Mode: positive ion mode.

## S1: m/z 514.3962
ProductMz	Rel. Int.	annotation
497.3699	108	C25H53O9+ (loss of NH3)
371.2272	42
259.2274	54	C15H31O3+
221.1387	34
215.2009	94	C13H27O2+
177.1126	159	C8H17O4+
171.1747	43	C11H23O+
133.0862	426	C6H13O3+
127.1485	45	C9H19+
117.0913	50	C6H13O2+
89.0604	999	C4H9O2+
87.0446	39
85.1019	229	C6H13+
73.0656	67	C4H9O+
71.0864	295	C5H11+
57.0708	111	C4H9+
Assignment: C25H56NO9+; most likely C25H52O9 as [M+NH4]+. No structure assigned. Likely class: Organooxygen compounds. It comes off at 15.3 min.
Chance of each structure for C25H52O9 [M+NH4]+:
- CCCCCCCCCOCCOCCOCCOCCOCCOCCOCCOCCO (0.46)
- CC(C)CCCCCCOCCOCCOCCOCCOCCOCCOCCOCCO (in silico) (0.03)
- something else (0.51)

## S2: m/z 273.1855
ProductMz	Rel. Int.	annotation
273.1853	999	precursor
259.1907	53
255.2117	18
255.1747	690	C18H23O+ (loss of H2O)
240.1514	49
227.1797	25
217.1438	247
203.1282	183
185.1175	37
185.0966	19
177.1639	16
175.1120	16
171.1383	23
167.1070	29	C10H15O2+
157.1226	18
157.1014	20
149.0964	75	C10H13O+
139.1120	410	C9H15O+
131.0858	42	C10H11+
121.1016	275	C9H13+
111.1173	50	C8H15+
107.0860	40	C8H11+
97.1018	46	C7H13+
97.0653	44	C6H9O+
95.0861	46	C7H11+
93.0705	47	C7H9+
90.0556	55
81.0706	79	C6H9+
79.0549	20
69.0707	73	C5H9+
67.0550	23
57.0708	24
55.0551	20
Assignment: Ion formula C18H25O2+; adduct and structure open. It comes off at 15.3 min.

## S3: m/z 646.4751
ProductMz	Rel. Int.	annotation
629.4492	55	C31H65O12+ (loss of NH3)
259.2273	39	C15H31O3+
221.1389	21	C10H21O5+
215.2011	58	C13H27O2+
177.1124	180	C8H17O4+
171.1751	44
133.0862	495	C6H13O3+
127.1488	40	C9H19+
117.0914	111	C6H13O2+
89.0604	999	C4H9O2+
87.0447	107	C4H7O2+
85.1018	204	C6H13+
73.0655	88	C4H9O+
71.0863	341	C5H11+
69.0709	43	C5H9+
57.0708	150	C4H9+
Assignment: Level 3: related to the [M+NH4]+ ion of Polidocanol, CCCCCCCCCCCCOCCOCCOCCOCCOCCOCCOCCOCCOCCO, with +CH2O2 (+46.0055 Da). Likely C31H64O12, observed as [M+NH4]+. The formula is firmer than the structure. It comes off at 15.3 min.

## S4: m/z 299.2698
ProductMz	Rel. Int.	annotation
299.2699	124	precursor
281.2596	32
271.2746	230	C16H35N2O+ (loss of CO)
268.2635	24
257.3034	55
254.2480	58	C16H32NO+ (loss of CH3NO)
253.1953	117
240.2324	499	C15H30NO+ (loss of C2H5NO)
211.1481	43
199.0732	35
159.1169	35
117.1026	234	C5H13N2O+
109.1015	28
100.0762	558	C5H10NO+
99.0922	999	C5H11N2+
95.0862	46	C7H11+
95.0164	42
89.1079	24
86.0606	31
85.1019	31
83.0861	35
81.0706	21
75.0641	47
74.0608	180	C3H8NO+
72.0815	26
72.0452	26
71.0863	48	C5H11+
57.0707	117	C4H9+
55.0551	21
Assignment: C17H35N2O2+; most likely C17H34N2O2 as [M+H]+. No structure assigned. It comes off at 15.3 min.
Chance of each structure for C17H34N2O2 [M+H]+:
- CCCCCCCCCCCC(=O)NCCCN(C)C=O (in silico) (0.08)
- CCCCCCCCCCCC(=O)NCCCCNC=O (in silico) (0.03)
- something else (0.89)

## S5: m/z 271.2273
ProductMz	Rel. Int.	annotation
271.2272	438	precursor
253.1956	960
240.2330	277
215.1799	128
197.1329	289
197.0086	471
196.0058	182
189.1644	218	C14H21+ (loss of C2H10O3)
187.1486	420	C14H19+ (loss of C2H12O3)
175.1485	909	C13H19+ (loss of C3H12O3)
169.1016	826
163.1487	208
161.1329	451
159.1171	218
147.1170	243	C11H15+
145.1015	128	C11H13+
135.1173	341	C10H15+
133.1015	407	C10H13+
123.1171	367	C9H15+
121.1017	305	C9H13+
119.0861	290	C9H11+
109.1017	729	C8H13+
107.0861	244	C8H11+
105.0704	227	C8H9+
97.1017	618	C7H13+
97.0655	224	C6H9O+
95.0862	999	C7H11+
93.0707	227	C7H9+
83.0863	803	C6H11+
81.0706	694	C6H9+
71.0863	347	C5H11+
71.0500	238	C4H7O+
69.0707	648	C5H9+
67.0551	415	C5H7+
57.0707	577	C4H9+
55.0551	243	C4H7+
Assignment: Ion formula C16H31O3+; adduct and structure open. It comes off at 15.4 min.

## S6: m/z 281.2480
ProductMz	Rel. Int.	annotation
281.2481	562	precursor
267.1449	620
264.2409	450
263.2375	192	C18H31O+ (loss of H2O)
246.2300	335
245.2271	255	C18H29+ (loss of 2 H2O)
239.2374	126	C16H31O+ (loss of C2H2O)
199.0457	215
183.0506	261
169.1593	168	C11H21O+
147.1169	150	C11H15+
137.1329	131	C10H17+
135.1171	178	C10H15+
133.1015	162	C10H13+
123.1173	239	C9H15+
121.1016	243	C9H13+
119.0862	144	C9H11+
111.0810	121	C7H11O+
109.1017	653	C8H13+
107.0861	238	C8H11+
105.0704	135	C8H9+
99.0446	508	C5H7O2+
97.1018	381	C7H13+
97.0654	201	C6H9O+
95.0862	999	C7H11+
93.0705	201	C7H9+
85.1019	349	C6H13+
85.0654	198	C5H9O+
83.0862	440	C6H11+
81.0706	813	C6H9+
71.0863	419	C5H11+
71.0499	185	C4H7O+
69.0707	359	C5H9+
67.0550	384	C5H7+
57.0708	593	C4H9+
55.0552	154	C4H7+
Assignment: Ion formula C18H33O2+; adduct and structure open. It comes off at 15.5 min.

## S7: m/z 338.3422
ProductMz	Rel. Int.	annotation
338.3423	999	precursor
321.3156	304	C22H41O+ (loss of NH3)
303.3052	269	C22H39+ (loss of H2O + NH3)
198.1856	46	C12H24NO+
177.1640	48	C13H21+
163.1485	84	C12H19+
153.1278	52	C10H17O+
149.1328	149	C11H17+
142.1230	60	C8H16NO+
139.1121	86	C9H15O+
137.1327	53	C10H17+
135.1172	219	C10H15+
128.1074	114	C7H14NO+
125.1330	80	C9H17+
125.0966	110	C8H13O+
123.1173	112	C9H15+
121.1017	184	C9H13+
114.0919	151	C6H12NO+
111.1174	219	C8H15+
111.0810	112	C7H11O+
109.1017	185	C8H13+
107.0861	121	C8H11+
100.0763	162	C5H10NO+
97.1018	461	C7H13+
97.0654	93	C6H9O+
95.0861	302	C7H11+
93.0705	78	C7H9+
86.0608	72	C4H8NO+
85.1018	119	C6H13+
83.0862	487	C6H11+
81.0706	222	C6H9+
71.0863	231	C5H11+
69.0707	408	C5H9+
67.0551	101	C5H7+
57.0708	312	C4H9+
55.0551	115	C4H7+
Assignment: Ion formula C22H44NO+; adduct and structure open. Likely class: Fatty Acyls. It comes off at 15.5 min.

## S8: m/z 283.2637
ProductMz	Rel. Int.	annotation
283.2641	516	precursor
266.2565	857
248.2459	880
150.1362	249
149.1328	266	C11H17+
136.1205	353
135.1172	395	C10H15+
128.1075	201
123.1173	244	C9H15+
122.1050	199
121.1017	346	C9H13+
114.0919	358
112.1207	276
111.1174	397	C8H15+
111.0809	239	C7H11O+
110.1051	173
109.1017	436	C8H13+
107.0861	244	C8H11+
100.0763	299
98.1052	447
97.1018	909	C7H13+
97.0655	273	C6H9O+
96.0896	260
95.0862	720	C7H11+
93.0706	211	C7H9+
85.1019	258	C6H13+
84.0896	359
83.0863	999	C6H11+
82.0740	210
81.0706	629	C6H9+
71.0863	410	C5H11+
70.0741	270
69.0707	950	C5H9+
67.0551	277	C5H7+
57.0708	681	C4H9+
55.0551	344	C4H7+
Assignment: Ion formula C18H35O2+; adduct and structure open. It comes off at 15.6 min.

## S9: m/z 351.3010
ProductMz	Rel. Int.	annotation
351.3012	999	precursor
337.2231	21
333.2907	134	C21H37N2O+ (loss of H2O)
253.1295	7
185.0301	8
139.0866	5
135.1173	8
125.0714	24	C6H9N2O+
121.1016	17	C9H13+
111.1173	9
109.1016	17	C8H13+
97.1018	32	C7H13+
95.0861	25	C7H11+
93.0709	6
83.0862	22	C6H11+
81.0706	24	C6H9+
71.0864	7
71.0499	18
69.0708	25	C5H9+
69.0455	232	C3H5N2+
67.0551	7
57.0708	16	C4H9+
55.0551	6
Assignment: C21H39N2O2+; most likely C21H38N2O2 as [M+H]+. No structure assigned. It comes off at 15.7 min.

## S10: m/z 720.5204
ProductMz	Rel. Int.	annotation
403.2856	134	C25H39O4+
401.2687	224
259.2415	21
257.2268	869	C19H29+
255.2108	195
227.2005	56
215.1805	36
187.1485	89	C14H19+
185.1326	78	C14H17+
175.1486	165	C13H19+
174.1363	106
173.1329	999	C13H17+
161.1327	76	C12H17+
159.1172	22
149.0234	26
147.1170	129	C11H15+
135.1174	21
133.1014	250	C10H13+
133.0865	41
131.0861	45	C10H11+
123.1172	51	C9H15+
111.1173	263	C8H15+
109.1017	60	C8H13+
89.0604	105
69.0707	54	C5H9+
Assignment: C45H70NO6+; most likely C45H66O6 as [M+NH4]+. No structure assigned. Likely class: Prenol lipids. It comes off at 15.7 min.

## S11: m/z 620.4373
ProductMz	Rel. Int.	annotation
620.4401	101	precursor
603.4117	120	C32H59O10+ (loss of NH3)
491.2860	62	C24H43O10+
321.2429	91	C20H33O3+
303.2319	25
277.2168	325	C18H29O2+
233.1904	254	C16H25O+
221.1390	48	C10H21O5+
209.1175	50	C12H17O3+
177.1125	179	C8H17O4+
175.0971	20	C8H15O4+
165.0915	141	C10H13O2+
149.0964	46	C10H13O+
147.0807	93	C10H11O+
133.0863	543	C6H13O3+
131.0704	82	C6H11O3+
121.0653	203	C8H9O+
89.0604	999	C4H9O2+
87.0448	197	C4H7O2+
57.0707	436	C4H9+
Assignment: Level 3: related to the [M+NH4]+ ion of Nonoxynol-9, CCCCCCCCCc1ccc(OCCOCCOCCOCCOCCOCCOCCOCCOCCO)cc1, with -CH2 (-14.0157 Da). Formula C32H58O10, [M+NH4]+. Probably one CH2 fewer (demethylated form or lower homolog); the site is not known. Treat the relationship as a lead only. It comes off at 15.9 min.

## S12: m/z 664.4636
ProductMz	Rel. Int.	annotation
664.4628	68	precursor
647.4360	65
327.3455	201
327.2725	24
326.3415	184
321.2424	64
277.2166	351	C18H29O2+
233.1904	287
221.1384	30	C10H21O5+
209.1178	45	C12H17O3+
191.1072	22	C12H15O2+
177.1127	171	C8H17O4+
167.1072	21
165.0912	80	C10H13O2+
163.1121	20	C11H15O+
149.0965	55	C10H13O+
147.0808	92	C10H11O+
133.0862	571	C6H13O3+
131.0703	46	C6H11O3+
121.0653	156	C8H9O+
89.0604	999	C4H9O2+
87.0447	205	C4H7O2+
59.0500	28
57.0708	449	C4H9+
Assignment: Level 3: related to the [M+NH4]+ ion of Nonoxynol-9, CCCCCCCCCc1ccc(OCCOCCOCCOCCOCCOCCOCCOCCOCCO)cc1, with +CH2O (+30.0106 Da). That gives C34H62O11 ([M+NH4]+). The formula is firmer than the structure. It comes off at 15.9 min.

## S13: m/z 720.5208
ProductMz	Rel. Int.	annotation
403.2855	158	C25H39O4+
402.2734	22
401.2694	226	C25H37O4+
257.2269	887	C19H29+
256.2146	25
255.2111	233	C19H27+
228.2044	24
227.2010	93	C14H27O2+
215.1800	24
187.1484	93	C14H19+
185.1332	93	C14H17+
175.1485	189	C13H19+
174.1364	112
173.1329	999	C13H17+
161.1328	68	C12H17+
159.1171	24
149.0235	22
147.1171	103	C11H15+
135.1173	51	C10H15+
133.1015	286	C10H13+
133.0864	72
131.0859	47	C10H11+
123.1171	44	C9H15+
111.1173	307	C8H15+
109.1017	43	C8H13+
105.0704	129	C8H9+
89.0604	129
87.0448	54	C4H7O2+
81.0705	20
73.0292	24
69.0707	80	C5H9+
Assignment: C45H70NO6+; most likely C45H66O6 as [M+NH4]+. No structure assigned. Likely class: Prenol lipids. It comes off at 16.0 min.

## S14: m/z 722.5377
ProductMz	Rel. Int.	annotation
405.2999	99
404.2870	23
403.2842	149
401.2692	235	C25H37O4+
259.2426	999	C19H31+
258.2305	69
257.2270	458	C19H29+
256.2148	24
255.2110	198	C19H27+
215.1799	29
203.1796	44	C15H23+
189.1641	117	C14H21+
187.1484	23
185.1322	27
177.1642	318	C13H21+
175.1480	146	C13H19+
175.1410	27
174.1359	77
173.1329	668	C13H17+
161.1327	27
149.1327	68	C11H17+
147.1170	89	C11H15+
145.1016	22
135.1171	290	C10H15+
133.1015	231	C10H13+
133.0863	40
125.1328	116	C9H17+
123.1173	41	C9H15+
111.1173	234	C8H15+
109.1016	93	C8H13+
105.0702	25
97.1019	21
89.0603	151
73.0656	24
73.0292	25
69.0707	134	C5H9+
Assignment: C45H72NO6+; most likely C45H68O6 as [M+NH4]+. No structure assigned. Likely class: Prenol lipids. It comes off at 16.0 min.
Chance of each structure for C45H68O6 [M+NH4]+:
- CC(C)c1ccc2c(c1)CCC1C(C)(C(=O)OCC(CO)(CO)COC(=O)C3(C)CCCC4(C)C5CCC(C(C)C)C=C5CCC34)CCCC21C (in silico) (0.08)
- CC(C)C1=CC2=CCC3C(C)(C(=O)OCCOCCOCOC(=O)C4(C)CCCC5(C)C6CCC(C(C)C)=CC6=CCC45)CCCC3(C)C2CC1 (0.03)
- something else (0.89)

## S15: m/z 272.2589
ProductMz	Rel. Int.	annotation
272.2587	953	precursor
254.2482	402	C16H32NO+ (loss of H2O)
244.2637	999	C15H34NO+ (loss of CO)
226.2528	99
176.1519	50
175.1479	28
72.0451	110	C3H6NO+
71.0864	71	C5H11+
62.0609	238	C2H8NO+
57.0708	128	C4H9+
Assignment: C16H34NO2+; most likely C16H33NO2 as [M+H]+. No structure assigned. It comes off at 16.3 min.

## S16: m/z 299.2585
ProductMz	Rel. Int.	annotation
299.2584	587	precursor
285.0285	259
283.0302	143
281.2478	117	C18H33O2+ (loss of H2O)
268.2641	280
263.2370	162
257.3039	134
253.2527	119
253.1952	571
245.2266	132	C18H29+ (loss of 3 H2O)
235.1188	147
211.1488	118
151.1485	126	C11H19+
135.1172	149	C10H15+
123.1173	417	C9H15+
121.1016	133	C9H13+
113.0964	147	C7H13O+
111.1171	290	C8H15+
109.1019	575	C8H13+
99.0811	130	C6H11O+
97.1017	729	C7H13+
95.0861	901	C7H11+
95.0165	468
93.0705	118	C7H9+
85.1018	293	C6H13+
83.0862	999	C6H11+
81.0706	710	C6H9+
77.0060	111
75.0642	126
74.0608	928
71.0863	449	C5H11+
71.0499	323	C4H7O+
69.0707	538	C5H9+
67.0550	294	C5H7+
57.0708	961	C4H9+
55.0551	129	C4H7+
Assignment: Ion formula C18H35O3+; adduct and structure open. It comes off at 16.3 min.

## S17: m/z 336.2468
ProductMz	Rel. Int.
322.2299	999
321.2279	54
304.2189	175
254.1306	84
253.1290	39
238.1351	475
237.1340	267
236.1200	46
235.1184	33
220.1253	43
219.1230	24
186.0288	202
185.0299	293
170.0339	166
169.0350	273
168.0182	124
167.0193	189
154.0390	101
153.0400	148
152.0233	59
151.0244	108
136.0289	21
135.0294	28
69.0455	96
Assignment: Unassigned. It comes off at 16.3 min.

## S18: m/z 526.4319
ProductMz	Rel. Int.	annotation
526.4302	439	precursor
509.4070	168	C27H57O8+ (loss of NH3)
508.4190	423
327.2022	207	C14H31O8+
284.1557	25
272.1292	25
245.0976	25
227.2009	999	C14H27O2+
221.1384	41
177.1124	248
133.0862	649
111.1170	29
99.1173	38
89.0603	917
87.0446	48	C4H7O2+
85.1018	253	C6H13+
83.0863	31
73.0292	25
71.0863	388	C5H11+
69.0709	35
69.0456	33
57.0707	400	C4H9+
Assignment: C27H60NO8+; most likely C27H56O8 as [M+NH4]+. No structure assigned. Likely class: Organooxygen compounds. It comes off at 16.3 min.
Chance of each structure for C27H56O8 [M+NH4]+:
- CCCCCCCCCCCCCOCCOCCOCCOCCOCCOCCOCCO (0.45)
- CC(C)CCCCCCCCCCOCCOCCOCCOCCOCCOCCOCCO (0.08)
- CCCCCCCCCCCOCCOCCOCCOCCOCCOCCOCCOCC (in silico) (0.04)
- CCCCCCCCCCCCOCC(C)OCCOCCOCCOCCOCCOCCO (0.03)
- something else (0.40)

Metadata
Acquired on: Q Exactive
Run type: blank
Data set: Tiny Earth JGI strains Batch 1
